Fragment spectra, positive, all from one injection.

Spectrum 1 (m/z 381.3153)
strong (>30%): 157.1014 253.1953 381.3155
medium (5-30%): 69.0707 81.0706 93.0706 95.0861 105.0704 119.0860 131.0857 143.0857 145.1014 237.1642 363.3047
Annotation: Composition C27H41O+; not identified further. Likely class: Steroids and steroid derivatives. Energy setting: 27.5.
Annotated peaks: m/z 381.3155 C27H41O+ precursor; m/z 363.3047 C27H39+ (loss of H2O); m/z 253.1953 C19H25+ (loss of C8H16O); m/z 237.1642 C18H21+ (loss of C9H20O); m/z 157.1014 C12H13+; m/z 145.1014 C11H13+; m/z 143.0857 C11H11+; m/z 131.0857 C10H11+; m/z 119.0860 C9H11+; m/z 105.0704 C8H9+; m/z 95.0861 C7H11+; m/z 93.0706 C7H9+; m/z 81.0706 C6H9+; m/z 69.0707 C5H9+
Chance of each structure for C27H44O3 [M+H-2H2O]+: 1alpha,25-Dihydroxy-previtamin D3, CC1=C(C=CC2=CCCC3(C)C2CCC3C(C)CCCC(C)(C)O)CC(O)CC1O: 6%; CC(CCCC(C)(C)O)C1CCC2C3=CC=C4CC(O)CC(O)C4(C)C3CCC21C: 5%; C=C1CCC(O)CC1=CC=C1CCCC2(C)C1CCC2(O)C(C)(O)CCCC(C)C: 3%; not listed: 86%

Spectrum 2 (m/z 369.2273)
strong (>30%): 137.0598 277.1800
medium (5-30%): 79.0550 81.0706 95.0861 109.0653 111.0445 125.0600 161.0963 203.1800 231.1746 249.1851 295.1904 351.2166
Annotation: Composition C20H33O6+; not identified further. Energy setting: 27.5.
Annotated peaks: m/z 351.2166 C20H31O5+ (loss of H2O); m/z 295.1904 C17H27O4+ (loss of C3H6O2); m/z 277.1800 C17H25O3+ (loss of C3H8O3); m/z 249.1851 C16H25O2+ (loss of C4H8O4); m/z 231.1746 C16H23O+ (loss of C4H10O5); m/z 203.1800 C15H23+ (loss of C5H10O6); m/z 161.0963 C11H13O+; m/z 137.0598 C8H9O2+; m/z 125.0600 C7H9O2+; m/z 111.0445 C6H7O2+; m/z 109.0653 C7H9O+; m/z 95.0861 C7H11+; m/z 81.0706 C6H9+; m/z 79.0550 C6H7+

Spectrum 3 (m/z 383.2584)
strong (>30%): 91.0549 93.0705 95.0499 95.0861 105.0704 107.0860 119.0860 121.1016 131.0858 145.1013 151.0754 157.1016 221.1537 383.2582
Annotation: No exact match. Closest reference: 5-[2-(furan-3-yl)ethyl]-8-hydroxy-5,6,8a-trimethyl-3,4,4a,6,7,8-hexahydronaphthalene-1-carboxylic acid, CC1CC(O)C2(C)C(C(=O)O)=CCCC2C1(C)CCc1ccoc1 ([M+H-H2O]+ 315.1955), shifted by +68.0626 (+C5H8). Ion formula C25H35O3+. The scaffold is a hypothesis. Energy setting: 27.5.
Annotated peaks: m/z 383.2582 C25H35O3+ precursor; m/z 157.1016 C12H13+; m/z 145.1013 C11H13+; m/z 131.0858 C10H11+; m/z 121.1016 C9H13+; m/z 119.0860 C9H11+; m/z 107.0860 C8H11+; m/z 105.0704 C8H9+; m/z 95.0861 C7H11+; m/z 95.0499 C6H7O+; m/z 93.0705 C7H9+; m/z 91.0549 C7H7+

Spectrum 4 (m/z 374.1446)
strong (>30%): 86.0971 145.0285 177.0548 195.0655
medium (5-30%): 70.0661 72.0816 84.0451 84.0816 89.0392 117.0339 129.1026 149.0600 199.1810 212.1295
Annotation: Composition C16H24NO9+; not identified further. Energy setting: 27.5.
Annotated peaks: m/z 195.0655 C10H11O4+ (loss of C6H13NO5); m/z 177.0548 C10H9O3+ (loss of C6H15NO6); m/z 149.0600 C9H9O2+; m/z 145.0285 C9H5O2+; m/z 117.0339 C8H5O+; m/z 89.0392 C7H5+

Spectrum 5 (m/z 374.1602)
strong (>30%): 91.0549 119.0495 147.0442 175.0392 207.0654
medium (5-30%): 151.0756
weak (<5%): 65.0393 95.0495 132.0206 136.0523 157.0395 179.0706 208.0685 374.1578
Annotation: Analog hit: n-feruloyl-3-methoxytyramine | COc1cc(C=CC(O)=NCCc2ccc(O)c(OC)c2)ccc1O | [M+H]+ | delta +30.0106 | +CH2O. Ion C20H24NO6+, neutral C20H23NO6. Treat the relationship as a lead only. Energy setting: 27.5.
Annotated peaks: m/z 374.1578 C20H24NO6+ precursor; m/z 207.0654 C11H11O4+ (loss of C9H13NO2); m/z 179.0706 C10H11O3+ (loss of C10H13NO3); m/z 175.0392 C10H7O3+ (loss of C10H17NO3); m/z 151.0756 C9H11O2+; m/z 147.0442 C9H7O2+; m/z 119.0495 C8H7O+; m/z 95.0495 C6H7O+

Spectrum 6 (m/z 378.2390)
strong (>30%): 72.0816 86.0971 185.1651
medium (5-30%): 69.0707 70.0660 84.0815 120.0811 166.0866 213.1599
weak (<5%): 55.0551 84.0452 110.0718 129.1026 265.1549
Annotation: Ion C20H32N3O4+, likely [M+H]+ of C20H31N3O4; structure open. Energy setting: 27.5.
Annotated peaks: m/z 265.1549 C14H21N2O3+ (loss of C6H11NO); m/z 213.1599 C11H21N2O2+ (loss of C9H11NO2); m/z 185.1651 C10H21N2O+ (loss of C10H11NO3); m/z 166.0866 C9H12NO2+; m/z 120.0811 C8H10N+; m/z 86.0971 C5H12N+; m/z 84.0815 C5H10N+; m/z 72.0816 C4H10N+; m/z 70.0660 C4H8N+; m/z 69.0707 C5H9+
Chance of each structure for C20H31N3O4 [M+H]+: Ile-Val-Phe, CCC(C)C(N)C(=O)NC(C(=O)NC(Cc1ccccc1)C(=O)O)C(C)C: 44%; Leu-Val-Phe, CC(C)CC(N)C(=O)NC(C(=O)NC(Cc1ccccc1)C(=O)O)C(C)C: 4%; Val-Ile-Phe, CCC(C)C(NC(=O)C(N)C(C)C)C(=O)NC(Cc1ccccc1)C(=O)O: 3%; not listed: 49%

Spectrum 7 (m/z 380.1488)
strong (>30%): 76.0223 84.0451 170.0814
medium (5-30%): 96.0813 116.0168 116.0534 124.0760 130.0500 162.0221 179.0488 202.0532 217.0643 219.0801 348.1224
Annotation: Ion C14H26N3O7S+, likely [M+H]+ of C14H25N3O7S; structure open. Energy setting: 27.5.
Annotated peaks: m/z 348.1224 C13H22N3O6S+ (loss of CH4O); m/z 219.0801 C8H15N2O3S+ (loss of C6H11NO4); m/z 217.0643 C8H13N2O3S+ (loss of C6H13NO4); m/z 202.0532 C8H12NO3S+ (loss of C6H14N2O4); m/z 170.0814 C8H12NO3+; m/z 162.0221 C5H8NO3S+; m/z 130.0500 C5H8NO3+; m/z 124.0760 C7H10NO+; m/z 116.0534 C5H10NS+; m/z 116.0168 C4H6NOS+; m/z 96.0813 C6H10N+; m/z 84.0451 C4H6NO+; m/z 76.0223 C2H6NS+

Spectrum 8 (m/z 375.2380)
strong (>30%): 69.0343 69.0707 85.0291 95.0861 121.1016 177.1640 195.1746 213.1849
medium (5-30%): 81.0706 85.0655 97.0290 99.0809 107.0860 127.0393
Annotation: Composition C19H35O7+; not identified further. Energy setting: 27.5.
Annotated peaks: m/z 213.1849 C13H25O2+ (loss of C6H10O5); m/z 195.1746 C13H23O+ (loss of C6H12O6); m/z 177.1640 C13H21+ (loss of C6H14O7); m/z 127.0393 C6H7O3+; m/z 121.1016 C9H13+; m/z 107.0860 C8H11+; m/z 99.0809 C6H11O+; m/z 97.0290 C5H5O2+; m/z 95.0861 C7H11+; m/z 85.0655 C5H9O+; m/z 85.0291 C4H5O2+; m/z 81.0706 C6H9+; m/z 69.0707 C5H9+; m/z 69.0343 C4H5O+

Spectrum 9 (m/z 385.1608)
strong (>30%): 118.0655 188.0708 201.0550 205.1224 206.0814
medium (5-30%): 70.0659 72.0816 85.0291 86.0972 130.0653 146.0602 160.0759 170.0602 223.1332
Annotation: Ion C17H25N2O8+, likely [M+NH4]+ of C17H21NO8; structure open. Energy setting: 27.5.
Annotated peaks: m/z 223.1332 C13H19O3+ (loss of C4H6N2O5); m/z 206.0814 C11H12NO3+ (loss of C6H13NO5); m/z 205.1224 C13H17O2+ (loss of C4H8N2O6); m/z 201.0550 C12H9O3+ (loss of C5H16N2O5); m/z 188.0708 C11H10NO2+ (loss of C6H15NO6); m/z 170.0602 C11H8NO+; m/z 160.0759 C10H10NO+; m/z 146.0602 C9H8NO+; m/z 130.0653 C9H8N+; m/z 118.0655 C8H8N+; m/z 86.0972 C5H12N+; m/z 85.0291 C4H5O2+; m/z 72.0816 C4H10N+; m/z 70.0659 C4H8N+
Chance of each structure for C17H21NO8 [M+NH4]+: O=C(O)C(Cc1c[nH]c2ccccc12)OC1OC(CO)C(O)C(O)C1O (in silico): 14%; O=C(OC1OC(CO)C(O)C(O)C1O)C(O)Cc1cc2ccccc2[nH]1: 3%; not listed: 83%

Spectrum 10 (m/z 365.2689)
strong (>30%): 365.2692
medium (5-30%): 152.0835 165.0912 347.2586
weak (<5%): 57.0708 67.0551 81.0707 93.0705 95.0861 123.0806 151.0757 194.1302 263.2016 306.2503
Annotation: Ion C22H37O4+, likely [M+H]+ of C22H36O4; structure open. Energy setting: 27.5.
Annotated peaks: m/z 365.2692 C22H37O4+ precursor; m/z 347.2586 C22H35O3+ (loss of H2O); m/z 263.2016 C17H27O2+ (loss of C5H10O2); m/z 194.1302 C12H18O2+•; m/z 165.0912 C10H13O2+; m/z 152.0835 C9H12O2+•; m/z 151.0757 C9H11O2+; m/z 123.0806 C8H11O+; m/z 95.0861 C7H11+; m/z 93.0705 C7H9+; m/z 81.0707 C6H9+; m/z 67.0551 C5H7+; m/z 57.0708 C4H9+

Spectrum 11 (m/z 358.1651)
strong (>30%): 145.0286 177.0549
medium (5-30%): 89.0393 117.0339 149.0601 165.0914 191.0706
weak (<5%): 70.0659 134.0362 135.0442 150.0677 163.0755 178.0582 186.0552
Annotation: Composition C20H24NO5+; not identified further. Energy setting: 27.5.
Annotated peaks: m/z 191.0706 C11H11O3+ (loss of C9H13NO2); m/z 177.0549 C10H9O3+ (loss of C10H15NO2); m/z 165.0914 C10H13O2+ (loss of C10H11NO3); m/z 149.0601 C9H9O2+; m/z 145.0286 C9H5O2+; m/z 117.0339 C8H5O+; m/z 89.0393 C7H5+

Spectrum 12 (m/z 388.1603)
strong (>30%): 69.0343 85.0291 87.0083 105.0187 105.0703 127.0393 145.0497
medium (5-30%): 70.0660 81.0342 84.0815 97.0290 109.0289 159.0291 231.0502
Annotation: Ion C17H26NO9+, likely [M+NH4]+ of C17H22O9; structure open. Energy setting: 27.5.
Annotated peaks: m/z 231.0502 C9H11O7+ (loss of C8H15NO2); m/z 159.0291 C6H7O5+; m/z 145.0497 C6H9O4+; m/z 127.0393 C6H7O3+; m/z 109.0289 C6H5O2+; m/z 105.0703 C8H9+; m/z 105.0187 C3H5O4+; m/z 97.0290 C5H5O2+; m/z 87.0083 C3H3O3+; m/z 85.0291 C4H5O2+; m/z 81.0342 C5H5O+; m/z 69.0343 C4H5O+
Chance of each structure for C17H22O9 [M+NH4]+: O=C(O)CC(=O)OCC1OC(OCCc2ccccc2)C(O)C(O)C1O (in silico): 15%; not listed: 85%

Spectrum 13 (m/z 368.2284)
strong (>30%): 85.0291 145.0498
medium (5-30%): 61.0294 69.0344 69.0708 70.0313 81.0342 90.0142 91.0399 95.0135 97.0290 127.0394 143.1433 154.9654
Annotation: Ion C16H34NO8+, likely [M+NH4]+ of C16H30O8; structure open. Likely class: Fatty Acyls. Energy setting: 27.5.
Annotated peaks: m/z 145.0498 C6H9O4+; m/z 143.1433 C9H19O+; m/z 127.0394 C6H7O3+; m/z 97.0290 C5H5O2+; m/z 95.0135 C5H3O2+; m/z 91.0399 C3H7O3+; m/z 85.0291 C4H5O2+; m/z 81.0342 C5H5O+; m/z 69.0708 C5H9+; m/z 69.0344 C4H5O+; m/z 61.0294 C2H5O2+

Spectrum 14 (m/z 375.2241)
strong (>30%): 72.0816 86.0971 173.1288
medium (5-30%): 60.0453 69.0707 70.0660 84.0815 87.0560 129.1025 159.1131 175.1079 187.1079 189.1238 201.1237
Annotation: Ion C16H31N4O6+, likely [M+H]+ of C16H30N4O6; structure open. Likely class: Polypeptides. Energy setting: 27.5.
Annotated peaks: m/z 201.1237 C9H17N2O3+ (loss of C7H14N2O3); m/z 189.1238 C8H17N2O3+ (loss of C8H14N2O3); m/z 187.1079 C8H15N2O3+ (loss of C8H16N2O3); m/z 175.1079 C7H15N2O3+; m/z 173.1288 C8H17N2O2+; m/z 159.1131 C7H15N2O2+; m/z 129.1025 C6H13N2O+; m/z 87.0560 C3H7N2O+; m/z 86.0971 C5H12N+; m/z 84.0815 C5H10N+; m/z 72.0816 C4H10N+; m/z 70.0660 C4H8N+; m/z 69.0707 C5H9+; m/z 60.0453 C2H6NO+

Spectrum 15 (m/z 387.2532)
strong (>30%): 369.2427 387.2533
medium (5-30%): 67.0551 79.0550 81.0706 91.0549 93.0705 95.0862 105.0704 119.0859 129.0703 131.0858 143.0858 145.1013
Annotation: Composition C24H35O4+; not identified further. Energy setting: 27.5.
Annotated peaks: m/z 387.2533 C24H35O4+ precursor; m/z 369.2427 C24H33O3+ (loss of H2O); m/z 145.1013 C11H13+; m/z 143.0858 C11H11+; m/z 131.0858 C10H11+; m/z 129.0703 C10H9+; m/z 119.0859 C9H11+; m/z 105.0704 C8H9+; m/z 95.0862 C7H11+; m/z 93.0705 C7H9+; m/z 91.0549 C7H7+; m/z 81.0706 C6H9+; m/z 79.0550 C6H7+; m/z 67.0551 C5H7+

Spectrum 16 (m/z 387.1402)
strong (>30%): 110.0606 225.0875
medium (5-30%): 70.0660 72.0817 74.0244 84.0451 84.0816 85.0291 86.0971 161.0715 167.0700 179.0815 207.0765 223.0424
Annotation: Ion C16H23N2O9+, likely [M+H]+ of C16H22N2O9; structure open. Energy setting: 27.5.
Annotated peaks: m/z 225.0875 C10H13N2O4+ (loss of C6H10O5); m/z 207.0765 C10H11N2O3+ (loss of C6H12O6); m/z 179.0815 C9H11N2O2+; m/z 167.0700 C9H11O3+; m/z 161.0715 C9H9N2O+; m/z 110.0606 C6H8NO+; m/z 86.0971 C5H12N+; m/z 85.0291 C4H5O2+; m/z 84.0816 C5H10N+; m/z 84.0451 C4H6NO+; m/z 74.0244 C2H4NO2+; m/z 72.0817 C4H10N+; m/z 70.0660 C4H8N+
Chance of each structure for C16H22N2O9 [M+H]+: 3-Hydroxykynurenine glucoside, Nc1c(OC2OC(CO)C(O)C(O)C2O)cccc1C(=O)CC(N)C(=O)O: 15%; not listed: 85%

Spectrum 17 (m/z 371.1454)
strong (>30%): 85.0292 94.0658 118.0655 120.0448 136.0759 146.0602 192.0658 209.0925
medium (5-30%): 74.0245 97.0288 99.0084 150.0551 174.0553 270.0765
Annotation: Ion C16H23N2O8+, likely [M+H]+ of C16H22N2O8; structure open. Energy setting: 27.5.
Annotated peaks: m/z 270.0765 C15H12NO4+ (loss of CH11NO4); m/z 209.0925 C10H13N2O3+ (loss of C6H10O5); m/z 192.0658 C10H10NO3+ (loss of C6H13NO5); m/z 174.0553 C10H8NO2+ (loss of C6H15NO6); m/z 150.0551 C8H8NO2+; m/z 146.0602 C9H8NO+; m/z 136.0759 C8H10NO+; m/z 120.0448 C7H6NO+; m/z 118.0655 C8H8N+; m/z 99.0084 C4H3O3+; m/z 97.0288 C5H5O2+; m/z 94.0658 C6H8N+; m/z 85.0292 C4H5O2+; m/z 74.0245 C2H4NO2+
Chance of each structure for C16H22N2O8 [M+H]+: NC(CC(=O)c1ccccc1NC1OC(CO)C(O)C(O)C1O)C(=O)O: 45%; not listed: 55%

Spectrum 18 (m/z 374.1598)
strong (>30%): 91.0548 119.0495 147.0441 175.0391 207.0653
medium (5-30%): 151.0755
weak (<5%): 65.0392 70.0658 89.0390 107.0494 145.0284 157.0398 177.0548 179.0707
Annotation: Level 3: related to the [M+H]+ ion of N-trans-Sinapoyltyramine, COc1cc(C=CC(=O)NCCc2ccc(O)cc2)cc(OC)c1O, with +CH2O (+30.0106 Da). That gives C20H23NO6 ([M+H]+). The scaffold is a hypothesis. Energy setting: 27.5.
Annotated peaks: m/z 207.0653 C11H11O4+ (loss of C9H13NO2); m/z 179.0707 C10H11O3+ (loss of C10H13NO3); m/z 177.0548 C10H9O3+ (loss of C10H15NO3); m/z 175.0391 C10H7O3+ (loss of C10H17NO3); m/z 151.0755 C9H11O2+; m/z 147.0441 C9H7O2+; m/z 145.0284 C9H5O2+; m/z 119.0495 C8H7O+; m/z 107.0494 C7H7O+; m/z 91.0548 C7H7+; m/z 89.0390 C7H5+; m/z 65.0392 C5H5+

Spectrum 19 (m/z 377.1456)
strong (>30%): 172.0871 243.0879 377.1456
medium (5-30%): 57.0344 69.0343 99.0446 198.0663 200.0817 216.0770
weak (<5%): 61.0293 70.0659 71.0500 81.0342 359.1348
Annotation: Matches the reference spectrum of Riboflavin. Formula C17H20N4O6, ion [M+H]+, structure Cc1cc2nc3c(=O)[nH]c(=O)nc-3n(CC(O)C(O)C(O)CO)c2cc1C. Energy setting: 27.5.
Annotated peaks: m/z 377.1456 C17H21N4O6+ precursor; m/z 359.1348 C17H19N4O5+ (loss of H2O); m/z 243.0879 C12H11N4O2+ (piece *n1c2nc(=O)[nH]c(=O)c-2nc2cc(C)c(C)cc21); m/z 216.0770 C11H10N3O2+ (loss of C6H11NO4); m/z 200.0817 C11H10N3O+ (loss of C6H11NO5); m/z 198.0663 C11H8N3O+ (loss of C6H13NO5); m/z 172.0871 C10H10N3+; m/z 99.0446 C5H7O2+; m/z 81.0342 C5H5O+; m/z 71.0500 C4H7O+; m/z 69.0343 C4H5O+; m/z 61.0293 C2H5O2+; m/z 57.0344 C3H5O+

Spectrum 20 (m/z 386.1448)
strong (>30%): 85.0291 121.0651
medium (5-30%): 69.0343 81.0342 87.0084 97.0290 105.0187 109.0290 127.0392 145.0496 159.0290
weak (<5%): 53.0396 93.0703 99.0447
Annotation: Ion C17H24NO9+, likely [M+NH4]+ of C17H20O9; structure open. Energy setting: 27.5.
Annotated peaks: m/z 159.0290 C6H7O5+; m/z 145.0496 C6H9O4+; m/z 127.0392 C6H7O3+; m/z 121.0651 C8H9O+; m/z 109.0290 C6H5O2+; m/z 105.0187 C3H5O4+; m/z 99.0447 C5H7O2+; m/z 97.0290 C5H5O2+; m/z 93.0703 C7H9+; m/z 87.0084 C3H3O3+; m/z 85.0291 C4H5O2+; m/z 81.0342 C5H5O+; m/z 69.0343 C4H5O+; m/z 53.0396 C4H5+
Chance of each structure for C17H20O9 [M+NH4]+: C=Cc1ccc(OC2OC(COC(=O)CC(=O)O)C(O)C(O)C2O)cc1 (in silico): 22%; not listed: 78%

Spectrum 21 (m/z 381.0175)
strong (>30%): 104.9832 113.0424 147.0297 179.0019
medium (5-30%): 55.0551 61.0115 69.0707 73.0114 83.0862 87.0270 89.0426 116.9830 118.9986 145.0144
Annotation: Unknown. Energy setting: 27.5.

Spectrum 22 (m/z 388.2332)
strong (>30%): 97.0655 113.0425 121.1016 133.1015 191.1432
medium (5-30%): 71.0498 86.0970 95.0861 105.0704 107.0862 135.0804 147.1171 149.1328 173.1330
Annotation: Ion C19H34NO7+, likely [M+NH4]+ of C19H30O7; structure open. Energy setting: 27.5.
Annotated peaks: m/z 191.1432 C13H19O+ (loss of C6H15NO6); m/z 173.1330 C13H17+; m/z 149.1328 C11H17+; m/z 147.1171 C11H15+; m/z 135.0804 C9H11O+; m/z 133.1015 C10H13+; m/z 121.1016 C9H13+; m/z 107.0862 C8H11+; m/z 105.0704 C8H9+; m/z 97.0655 C6H9O+; m/z 95.0861 C7H11+; m/z 71.0498 C4H7O+
Chance of each structure for C19H30O7 [M+NH4]+: CC(=O)C=CC1C(C)=CC(OC2OC(CO)C(O)C(O)C2O)CC1(C)C: 16%; not listed: 84%

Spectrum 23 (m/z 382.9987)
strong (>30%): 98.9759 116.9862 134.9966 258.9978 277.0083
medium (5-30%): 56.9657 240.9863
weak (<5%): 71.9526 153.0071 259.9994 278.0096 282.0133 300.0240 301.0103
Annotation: No annotation. Energy setting: 27.5.

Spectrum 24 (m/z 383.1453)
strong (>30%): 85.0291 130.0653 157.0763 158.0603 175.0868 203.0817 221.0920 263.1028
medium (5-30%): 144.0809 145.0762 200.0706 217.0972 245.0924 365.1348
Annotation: Ion C17H23N2O8+, likely [M+H]+ of C17H22N2O8; structure open. Energy setting: 27.5.
Annotated peaks: m/z 365.1348 C17H21N2O7+ (loss of H2O); m/z 263.1028 C13H15N2O4+ (loss of C4H8O4); m/z 245.0924 C13H13N2O3+ (loss of C4H10O5); m/z 221.0920 C11H13N2O3+ (loss of C6H10O5); m/z 217.0972 C12H13N2O2+ (loss of C5H10O6); m/z 203.0817 C11H11N2O2+ (loss of C6H12O6); m/z 200.0706 C12H10NO2+ (loss of C5H13NO6); m/z 175.0868 C10H11N2O+; m/z 158.0603 C10H8NO+; m/z 157.0763 C10H9N2+; m/z 145.0762 C9H9N2+; m/z 144.0809 C10H10N+; m/z 130.0653 C9H8N+; m/z 85.0291 C4H5O2+

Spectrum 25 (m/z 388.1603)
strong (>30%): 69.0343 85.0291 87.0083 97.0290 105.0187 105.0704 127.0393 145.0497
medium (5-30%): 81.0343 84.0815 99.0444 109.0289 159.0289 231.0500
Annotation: Ion C17H26NO9+, likely [M+NH4]+ of C17H22O9; structure open. Energy setting: 27.5.
Annotated peaks: m/z 231.0500 C9H11O7+ (loss of C8H15NO2); m/z 159.0289 C6H7O5+; m/z 145.0497 C6H9O4+; m/z 127.0393 C6H7O3+; m/z 109.0289 C6H5O2+; m/z 105.0704 C8H9+; m/z 105.0187 C3H5O4+; m/z 99.0444 C5H7O2+; m/z 97.0290 C5H5O2+; m/z 87.0083 C3H3O3+; m/z 85.0291 C4H5O2+; m/z 81.0343 C5H5O+; m/z 69.0343 C4H5O+
Chance of each structure for C17H22O9 [M+NH4]+: O=C(O)CC(=O)OCC1OC(OCCc2ccccc2)C(O)C(O)C1O (in silico): 15%; not listed: 85%

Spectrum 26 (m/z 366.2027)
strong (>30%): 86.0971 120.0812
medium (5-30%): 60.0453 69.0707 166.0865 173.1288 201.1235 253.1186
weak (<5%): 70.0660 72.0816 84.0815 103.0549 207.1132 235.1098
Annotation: Ion C18H28N3O5+, likely [M+H]+ of C18H27N3O5; structure open. Energy setting: 27.5.
Annotated peaks: m/z 253.1186 C12H17N2O4+ (loss of C6H11NO); m/z 207.1132 C11H15N2O2+ (loss of C7H13NO3); m/z 201.1235 C9H17N2O3+ (loss of C9H11NO2); m/z 173.1288 C8H17N2O2+ (loss of C10H11NO3); m/z 166.0865 C9H12NO2+; m/z 120.0812 C8H10N+; m/z 86.0971 C5H12N+; m/z 69.0707 C5H9+; m/z 60.0453 C2H6NO+
Chance of each structure for C18H27N3O5 [M+H]+: Ile-Ser-Phe, CCC(C)C(N)C(=O)NC(CO)C(=O)NC(Cc1ccccc1)C(=O)O: 50%; Leu-Ser-Phe, CC(C)CC(N)C(=O)NC(CO)C(=O)NC(Cc1ccccc1)C(=O)O: 12%; not listed: 38%

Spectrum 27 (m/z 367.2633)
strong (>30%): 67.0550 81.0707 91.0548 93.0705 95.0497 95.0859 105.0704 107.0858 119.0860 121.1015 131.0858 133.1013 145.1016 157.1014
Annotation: Composition C25H35O2+; not identified further. Likely class: Prenol lipids. Energy setting: 27.5.
Annotated peaks: m/z 157.1014 C12H13+; m/z 145.1016 C11H13+; m/z 133.1013 C10H13+; m/z 131.0858 C10H11+; m/z 121.1015 C9H13+; m/z 119.0860 C9H11+; m/z 107.0858 C8H11+; m/z 105.0704 C8H9+; m/z 95.0859 C7H11+; m/z 95.0497 C6H7O+; m/z 93.0705 C7H9+; m/z 91.0548 C7H7+; m/z 81.0707 C6H9+; m/z 67.0550 C5H7+
Chance of each structure: CC(C=O)=CC=CC=C(C)C=CC=C(C)C=CC1C(C)=CC(O)CC1(C)C as [M+H]+: 19%; CC(C=O)=CC=CC=C(C)C=CC=C(C)C=CC1(O)C(C)(C)CCCC1(C)O as [M+H-H2O]+: 8%; not listed: 73%

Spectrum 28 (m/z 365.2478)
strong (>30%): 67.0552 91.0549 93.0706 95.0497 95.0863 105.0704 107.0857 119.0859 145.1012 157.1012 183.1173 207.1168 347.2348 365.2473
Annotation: Composition C25H33O2+; not identified further. Energy setting: 27.5.
Annotated peaks: m/z 365.2473 C25H33O2+ precursor; m/z 207.1168 C16H15+ (loss of C9H18O2); m/z 183.1173 C14H15+ (loss of C11H18O2); m/z 157.1012 C12H13+; m/z 145.1012 C11H13+; m/z 119.0859 C9H11+; m/z 107.0857 C8H11+; m/z 105.0704 C8H9+; m/z 95.0863 C7H11+; m/z 95.0497 C6H7O+; m/z 93.0706 C7H9+; m/z 91.0549 C7H7+; m/z 67.0552 C5H7+

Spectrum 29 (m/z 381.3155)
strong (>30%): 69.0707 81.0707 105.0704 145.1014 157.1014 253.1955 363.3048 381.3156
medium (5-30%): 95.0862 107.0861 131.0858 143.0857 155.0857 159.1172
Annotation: Composition C27H41O+; not identified further. Energy setting: 27.5.
Annotated peaks: m/z 381.3156 C27H41O+ precursor; m/z 363.3048 C27H39+ (loss of H2O); m/z 253.1955 C19H25+ (loss of C8H16O); m/z 159.1172 C12H15+; m/z 157.1014 C12H13+; m/z 155.0857 C12H11+; m/z 145.1014 C11H13+; m/z 143.0857 C11H11+; m/z 131.0858 C10H11+; m/z 107.0861 C8H11+; m/z 105.0704 C8H9+; m/z 95.0862 C7H11+; m/z 81.0707 C6H9+; m/z 69.0707 C5H9+
Chance of each structure: Calcitriol, C=C1C(=CC=C2CCCC3(C)C2CCC3C(C)CCCC(C)(C)O)CC(O)CC1O as [M+H-2H2O]+: 9%; CC(CCC(O)C(C)(C)O)C1CCC2C3=CC=C4CC(O)CCC4(C)C3CCC21C as [M+H-2H2O]+: 7%; C=C(C)CC=CC(C)C1CCC2C3=CC=C4CC(O)CCC4(C)C3CCC21C as [M+H]+: 7%; not listed: 77%

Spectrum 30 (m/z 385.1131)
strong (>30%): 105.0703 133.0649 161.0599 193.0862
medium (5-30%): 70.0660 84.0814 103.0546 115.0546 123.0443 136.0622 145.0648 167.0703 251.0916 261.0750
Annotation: Formula only (level 4): C17H20O10, [M+H]+. Energy setting: 27.5.
Annotated peaks: m/z 251.0916 C13H15O5+ (loss of C4H6O5); m/z 193.0862 C11H13O3+ (loss of C6H8O7); m/z 167.0703 C9H11O3+; m/z 161.0599 C10H9O2+; m/z 145.0648 C10H9O+; m/z 133.0649 C9H9O+; m/z 123.0443 C7H7O2+; m/z 115.0546 C9H7+; m/z 105.0703 C8H9+; m/z 103.0546 C8H7+

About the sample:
Source given for the study: Allium macrostemon
Mass spectrometer: Q Exactive
Dataset: Reference metabolome of Allium macrostemon, several tissues, redundant spectra removed
